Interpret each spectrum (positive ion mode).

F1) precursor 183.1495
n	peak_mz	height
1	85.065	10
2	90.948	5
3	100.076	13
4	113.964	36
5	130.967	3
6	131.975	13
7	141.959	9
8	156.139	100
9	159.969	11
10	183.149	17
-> Ion C10H19N2O+, likely [M+H]+ of C10H18N2O; structure open. Elutes at 2.9 min.
Fragment ions: 85.065: C5H9O+; 100.076: C5H10NO+; 156.139: C9H18NO+; 183.149: C10H19N2O+ (precursor)

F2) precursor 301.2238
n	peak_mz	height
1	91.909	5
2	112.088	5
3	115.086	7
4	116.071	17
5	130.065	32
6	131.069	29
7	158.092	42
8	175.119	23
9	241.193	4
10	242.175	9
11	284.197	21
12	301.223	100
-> Ion C14H29N4O3+, likely [M+H]+ of C14H28N4O3; structure open. Likely class: Carboxylic acids and derivatives. Elutes at 2.9 min.
Fragment ions: 112.088: C5H10N3+; 115.086: C5H11N2O+; 116.071: C5H10NO2+; 130.065: C9H8N+; 158.092: C6H12N3O2+; 175.119: C6H15N4O2+; 242.175: C13H24NO3+; 284.197: C14H26N3O3+; 301.223: C14H29N4O3+ (precursor)

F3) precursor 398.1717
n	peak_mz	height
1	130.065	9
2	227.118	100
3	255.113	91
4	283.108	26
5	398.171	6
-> Ion C21H24N3O5+, likely [M+H]+ of C21H23N3O5; structure open. Likely class: Carboxylic acids and derivatives. Elutes at 2.9 min.
Fragment ions: 130.065: C9H8N+; 227.118: C14H15N2O+; 255.113: C15H15N2O2+; 283.108: C16H15N2O3+; 398.171: C21H24N3O5+ (precursor)

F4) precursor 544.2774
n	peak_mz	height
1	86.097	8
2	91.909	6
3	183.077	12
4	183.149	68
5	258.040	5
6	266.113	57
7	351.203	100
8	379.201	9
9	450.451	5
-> Ion C27H38N5O7+, likely [M+H]+ of C27H37N5O7; structure open. Elutes at 2.9 min.
Fragment ions: 86.097: C5H12N+; 183.077: C8H11N2O3+; 183.149: C10H19N2O+; 258.040: C13H8NO5+; 266.113: C12H16N3O4+; 351.203: C17H27N4O4+
Chance of each structure for C27H37N5O7 [M+H]+: CCC(C)C(NC(=O)C1CCCN1C(=O)CNC(=O)C1CCC(=O)N1)C(=O)NC(Cc1ccccc1)C(=O)O (in silico): 0.21; none of these: 0.79

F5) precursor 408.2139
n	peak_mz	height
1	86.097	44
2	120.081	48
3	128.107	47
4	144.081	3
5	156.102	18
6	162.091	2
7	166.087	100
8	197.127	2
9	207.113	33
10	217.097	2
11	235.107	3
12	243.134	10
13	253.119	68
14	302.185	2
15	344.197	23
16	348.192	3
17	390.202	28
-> Ion C20H30N3O6+, likely [M+H]+ of C20H29N3O6; structure open. Likely class: Polypeptides. Elutes at 2.9 min.
Fragment ions: 86.097: C5H12N+; 120.081: C8H10N+; 128.107: C7H14NO+; 156.102: C8H14NO2+; 166.087: C9H12NO2+; 207.113: C11H15N2O2+; 243.134: C11H19N2O4+; 253.119: C12H17N2O4+; 344.197: C19H26N3O3+; 390.202: C20H28N3O5+
Chance of each structure for C20H29N3O6 [M+H]+: CC(=O)NC(CC(C)C)C(=O)NC(CO)C(=O)NC(Cc1ccccc1)C(=O)O (in silico): 0.06; CCC(C)C(NC(C)=O)C(=O)NC(CO)C(=O)NC(Cc1ccccc1)C(=O)O (in silico): 0.04; none of these: 0.90

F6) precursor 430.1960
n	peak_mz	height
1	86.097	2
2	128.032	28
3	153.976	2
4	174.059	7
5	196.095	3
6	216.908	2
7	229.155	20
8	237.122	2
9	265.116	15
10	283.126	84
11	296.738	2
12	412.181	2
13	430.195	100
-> Ion C20H29N3NaO6+, likely [M+Na]+ of C20H29N3O6; structure open. Likely class: Polypeptides. This ion alone may not settle the call. Elutes at 2.9 min.
Fragment ions: 128.032: C3H7NNaO3+; 229.155: C11H21N2O3+; 265.116: C11H18N2NaO4+; 283.126: C11H20N2NaO5+; 430.195: C20H29N3NaO6+ (precursor)

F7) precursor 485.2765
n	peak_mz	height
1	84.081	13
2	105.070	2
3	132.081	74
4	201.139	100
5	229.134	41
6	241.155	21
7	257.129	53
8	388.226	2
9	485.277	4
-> Ion formula C26H37N4O5+; adduct and structure open. Likely class: Carboxylic acids and derivatives. Elutes at 3.0 min.
Fragment ions: 84.081: C5H10N+; 132.081: C9H10N+; 201.139: C13H17N2+; 229.134: C14H17N2O+; 241.155: C12H21N2O3+; 257.129: C15H17N2O2+; 485.277: C26H37N4O5+ (precursor)

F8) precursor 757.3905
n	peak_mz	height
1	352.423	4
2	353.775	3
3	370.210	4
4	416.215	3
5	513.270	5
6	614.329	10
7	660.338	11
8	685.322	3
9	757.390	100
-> Ion C39H54N6NaO8+, likely [M+Na]+ of C39H54N6O8; structure open. Likely class: Polypeptides. This ion alone may not settle the call. Elutes at 3.1 min.
Fragment ions: 685.322: C36H46N4NaO8+; 757.390: C39H54N6NaO8+ (precursor)

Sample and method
Listed for the study as a whole: Pseudomonas, Bacillus
Instrument: Q Exactive
Sample metadata: time: 72 hours
Title: Pseud Bac timecourse
